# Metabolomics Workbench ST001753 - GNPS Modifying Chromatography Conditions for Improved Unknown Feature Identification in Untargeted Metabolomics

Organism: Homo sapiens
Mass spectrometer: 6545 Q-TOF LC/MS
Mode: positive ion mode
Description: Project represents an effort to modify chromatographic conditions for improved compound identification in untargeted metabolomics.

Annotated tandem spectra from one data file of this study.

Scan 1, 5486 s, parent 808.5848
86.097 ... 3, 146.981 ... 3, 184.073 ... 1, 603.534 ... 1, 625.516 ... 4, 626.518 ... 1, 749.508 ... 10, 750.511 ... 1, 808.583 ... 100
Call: Ion formula C44H84NNaO8P+; adduct and structure open. Class: Glycerophospholipids.
Peak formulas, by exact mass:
  m/z 86.097 C5H12N+
  m/z 146.981 C2H5NaO4P+
  m/z 749.508 C41H75NaO8P+ (loss of C3H9N)
  m/z 808.583 precursor

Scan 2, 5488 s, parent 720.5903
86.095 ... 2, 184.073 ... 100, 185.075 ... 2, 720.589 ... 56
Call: [M+H]+ of PC O-32:0, C40H82NO7P.
Peak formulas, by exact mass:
  m/z 184.073 C5H15NO4P+
  m/z 720.589 precursor

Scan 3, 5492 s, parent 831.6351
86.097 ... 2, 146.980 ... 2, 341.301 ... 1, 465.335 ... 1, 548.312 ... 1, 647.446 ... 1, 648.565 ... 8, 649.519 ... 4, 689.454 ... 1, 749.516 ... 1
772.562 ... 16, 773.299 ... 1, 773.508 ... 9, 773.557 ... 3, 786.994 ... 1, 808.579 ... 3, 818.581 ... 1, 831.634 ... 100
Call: [M+Na]+ of SM 42:4;O2, C47H89N2O6P.
Peak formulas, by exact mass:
  m/z 86.097 C5H12N+
  m/z 146.980 C4N2NaO3+
  m/z 772.562 C44H80NNaO6P+ (loss of C3H9N)
  m/z 773.557 C43H79N2NaO6P+ (loss of C4H10)
  m/z 831.634 precursor

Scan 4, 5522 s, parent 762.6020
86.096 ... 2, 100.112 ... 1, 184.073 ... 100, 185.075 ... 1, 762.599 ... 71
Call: Likely formula C42H84NO8P ([M+H]+, ion C42H85NO8P+). Class: Glycerophospholipids.
Peak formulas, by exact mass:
  m/z 184.073 C5H15NO4P+
  m/z 762.599 precursor

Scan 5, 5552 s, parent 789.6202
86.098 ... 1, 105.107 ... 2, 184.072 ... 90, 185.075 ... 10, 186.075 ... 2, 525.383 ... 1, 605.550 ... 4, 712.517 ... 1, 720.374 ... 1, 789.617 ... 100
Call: Unassigned.

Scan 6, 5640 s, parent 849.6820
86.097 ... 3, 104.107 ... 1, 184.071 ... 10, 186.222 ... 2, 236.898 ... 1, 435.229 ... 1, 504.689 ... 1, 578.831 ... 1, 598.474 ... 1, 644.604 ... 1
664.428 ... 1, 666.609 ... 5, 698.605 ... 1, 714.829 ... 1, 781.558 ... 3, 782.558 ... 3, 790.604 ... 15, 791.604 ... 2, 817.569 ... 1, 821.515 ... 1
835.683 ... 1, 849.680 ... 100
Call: [M+Na]+ of SM 43:2;O2, C48H95N2O6P.
Peak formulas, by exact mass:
  m/z 86.097 C5H12N+
  m/z 104.107 C5H14NO+
  m/z 186.222 C12H28N+
  m/z 790.604 C45H86NNaO6P+ (loss of C3H9N)
  m/z 791.604 C44H85N2NaO6P+ (loss of C4H10)
  m/z 849.680 precursor

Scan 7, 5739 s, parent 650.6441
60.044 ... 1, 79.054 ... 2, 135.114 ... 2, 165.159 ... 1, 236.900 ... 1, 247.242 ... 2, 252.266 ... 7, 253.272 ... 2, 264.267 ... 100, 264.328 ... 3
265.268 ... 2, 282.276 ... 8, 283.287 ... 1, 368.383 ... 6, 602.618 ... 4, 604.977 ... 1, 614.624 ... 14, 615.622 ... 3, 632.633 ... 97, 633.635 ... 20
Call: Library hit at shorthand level: Cer 18:1;O2/24:0 | C42H83NO3 | [M+H]+. Double-bond positions are not determined. (ceramide).
Peak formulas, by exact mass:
  m/z 264.267 C18H34N+
  m/z 614.624 C42H80NO+ (loss of 2 H2O)
  m/z 632.633 C42H82NO2+ (loss of H2O)

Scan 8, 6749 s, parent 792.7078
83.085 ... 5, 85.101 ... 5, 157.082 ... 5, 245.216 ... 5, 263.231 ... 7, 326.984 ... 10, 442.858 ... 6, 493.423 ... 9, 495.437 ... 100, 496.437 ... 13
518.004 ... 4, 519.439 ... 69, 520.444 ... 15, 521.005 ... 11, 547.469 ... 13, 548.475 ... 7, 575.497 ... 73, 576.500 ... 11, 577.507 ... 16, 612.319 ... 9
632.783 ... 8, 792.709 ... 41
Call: Level 3: TG 46:2 | C49H90O6 | [M+NH4]+. Only the total of carbons and double bonds is known.
Peak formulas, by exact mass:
  m/z 83.085 C6H11+
  m/z 85.101 C6H13+
  m/z 493.423 C31H57O4+
  m/z 495.437 C31H59O4+
  m/z 496.437 C30H58NO4+
  m/z 519.439 C33H59O4+
  m/z 547.469 C35H63O4+
  m/z 577.507 C36H67NO4+•
  m/z 792.709 precursor

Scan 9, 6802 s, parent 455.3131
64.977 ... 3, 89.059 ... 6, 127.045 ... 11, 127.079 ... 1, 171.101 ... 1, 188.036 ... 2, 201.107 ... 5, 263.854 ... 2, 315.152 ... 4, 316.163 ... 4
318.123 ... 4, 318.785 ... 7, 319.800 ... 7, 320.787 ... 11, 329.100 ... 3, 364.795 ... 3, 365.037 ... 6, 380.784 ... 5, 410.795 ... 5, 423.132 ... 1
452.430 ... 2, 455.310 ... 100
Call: Unassigned.

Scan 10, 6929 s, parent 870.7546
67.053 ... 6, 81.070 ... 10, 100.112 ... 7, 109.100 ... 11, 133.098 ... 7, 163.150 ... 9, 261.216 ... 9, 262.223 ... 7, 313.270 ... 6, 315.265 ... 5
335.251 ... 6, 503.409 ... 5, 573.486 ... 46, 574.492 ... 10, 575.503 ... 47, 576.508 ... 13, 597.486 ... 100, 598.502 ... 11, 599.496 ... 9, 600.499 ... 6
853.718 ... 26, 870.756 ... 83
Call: Ion formula C55H100NO6+; adduct and structure open.
Peak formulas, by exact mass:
  m/z 81.070 C6H9+
  m/z 109.100 C8H13+
  m/z 503.409 C32H55O4+
  m/z 573.486 C37H65O4+
  m/z 574.492 C37H66O4+•
  m/z 575.503 C37H67O4+
  m/z 597.486 C39H65O4+
  m/z 598.502 C35H68NO6+
  m/z 600.499 C38H66NO4+
  m/z 870.756 precursor

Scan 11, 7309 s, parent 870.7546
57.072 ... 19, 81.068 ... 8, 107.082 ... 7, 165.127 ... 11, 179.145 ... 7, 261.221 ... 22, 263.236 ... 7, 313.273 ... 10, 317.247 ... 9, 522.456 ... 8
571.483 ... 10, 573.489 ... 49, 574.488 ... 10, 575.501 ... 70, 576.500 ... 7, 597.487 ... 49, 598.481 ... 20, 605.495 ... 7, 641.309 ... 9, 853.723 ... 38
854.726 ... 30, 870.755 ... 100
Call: Ion formula C55H100NO6+; adduct and structure open. Class: Glycerolipids.
Peak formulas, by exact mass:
  m/z 165.127 C11H17O+
  m/z 261.221 C18H29O+
  m/z 263.236 C18H31O+
  m/z 313.273 C19H37O3+
  m/z 317.247 C21H33O2+
  m/z 573.489 C37H65O4+
  m/z 575.501 C37H67O4+
  m/z 576.500 C36H66NO4+
  m/z 597.487 C39H65O4+
  m/z 598.481 C38H64NO4+
  m/z 853.723 C55H97O6+ (loss of NH3)
  m/z 854.726 C54H96NO6+ (loss of CH4)
  m/z 870.755 precursor

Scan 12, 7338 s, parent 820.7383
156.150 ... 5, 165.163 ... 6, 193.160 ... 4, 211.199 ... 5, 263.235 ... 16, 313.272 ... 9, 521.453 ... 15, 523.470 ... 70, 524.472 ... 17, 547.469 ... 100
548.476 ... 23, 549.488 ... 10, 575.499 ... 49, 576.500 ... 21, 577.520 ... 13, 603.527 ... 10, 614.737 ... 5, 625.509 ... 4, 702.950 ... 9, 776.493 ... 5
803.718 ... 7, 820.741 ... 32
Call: Ion formula C51H98NO6+; adduct and structure open. Class: Glycerolipids.
Peak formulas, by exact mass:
  m/z 165.163 C12H21+
  m/z 313.272 C19H37O3+
  m/z 521.453 C33H61O4+
  m/z 523.470 C33H63O4+
  m/z 547.469 C35H63O4+
  m/z 549.488 C35H65O4+
  m/z 575.499 C37H67O4+
  m/z 577.520 C37H69O4+
  m/z 820.741 precursor

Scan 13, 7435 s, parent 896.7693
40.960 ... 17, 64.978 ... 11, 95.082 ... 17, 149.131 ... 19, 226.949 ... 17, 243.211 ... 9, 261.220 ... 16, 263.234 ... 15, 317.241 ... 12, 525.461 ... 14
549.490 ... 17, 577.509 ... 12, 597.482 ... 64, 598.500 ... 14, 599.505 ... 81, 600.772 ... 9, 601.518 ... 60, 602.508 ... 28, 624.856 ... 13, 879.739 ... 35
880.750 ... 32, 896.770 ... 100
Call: Ion formula C57H102NO6+; adduct and structure open. Class: Glycerolipids.
Peak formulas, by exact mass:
  m/z 243.211 C18H27+
  m/z 261.220 C18H29O+
  m/z 549.490 C38H63NO+•
  m/z 598.500 C35H68NO6+
  m/z 599.505 C39H67O4+
  m/z 601.518 C39H69O4+
  m/z 879.739 C57H99O6+ (loss of NH3)
  m/z 880.750 C57H100O6+•
  m/z 896.770 precursor

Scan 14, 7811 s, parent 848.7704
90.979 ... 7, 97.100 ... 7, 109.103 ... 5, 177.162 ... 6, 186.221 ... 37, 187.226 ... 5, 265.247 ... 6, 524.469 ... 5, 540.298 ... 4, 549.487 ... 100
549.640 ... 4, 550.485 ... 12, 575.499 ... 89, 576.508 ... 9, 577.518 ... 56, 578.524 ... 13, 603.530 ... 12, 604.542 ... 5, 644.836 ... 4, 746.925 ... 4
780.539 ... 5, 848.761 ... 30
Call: Ion formula C53H102NO6+; adduct and structure open. Class: Glycerolipids.
Peak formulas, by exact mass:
  m/z 97.100 C7H13+
  m/z 177.162 C13H21+
  m/z 186.221 C12H28N+
  m/z 524.469 C32H62NO4+
  m/z 549.487 C35H65O4+
  m/z 550.485 C34H64NO4+
  m/z 577.518 C37H69O4+
  m/z 848.761 precursor

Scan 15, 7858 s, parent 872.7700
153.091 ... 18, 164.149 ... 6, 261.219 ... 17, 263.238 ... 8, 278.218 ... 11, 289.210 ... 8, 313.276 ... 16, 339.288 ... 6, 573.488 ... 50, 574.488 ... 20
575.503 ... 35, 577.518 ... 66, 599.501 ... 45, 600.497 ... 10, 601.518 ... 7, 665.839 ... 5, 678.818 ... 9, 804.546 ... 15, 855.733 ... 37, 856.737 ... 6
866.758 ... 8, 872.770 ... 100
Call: Ion formula C55H102NO6+; adduct and structure open. Class: Glycerolipids.
Peak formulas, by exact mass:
  m/z 153.091 C9H13O2+
  m/z 313.276 C22H35N+•
  m/z 339.288 C21H39O3+
  m/z 573.488 C37H65O4+
  m/z 575.503 C37H67O4+
  m/z 577.518 C37H69O4+
  m/z 599.501 C39H67O4+
  m/z 600.497 C38H66NO4+
  m/z 601.518 C39H69O4+
  m/z 872.770 precursor

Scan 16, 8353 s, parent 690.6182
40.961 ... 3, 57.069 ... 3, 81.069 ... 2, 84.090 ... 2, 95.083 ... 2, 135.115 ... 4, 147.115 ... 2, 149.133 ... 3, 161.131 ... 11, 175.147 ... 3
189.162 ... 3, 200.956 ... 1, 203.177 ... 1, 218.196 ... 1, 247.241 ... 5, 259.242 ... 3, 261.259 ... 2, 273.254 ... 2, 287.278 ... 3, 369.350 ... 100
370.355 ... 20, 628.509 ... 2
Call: [M+NH4]+ of CE 20:4, C47H76O2 (rule-based lipid annotation).
Peak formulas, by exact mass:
  m/z 161.131 C12H17+
  m/z 247.241 C18H31+
  m/z 369.350 C27H45+
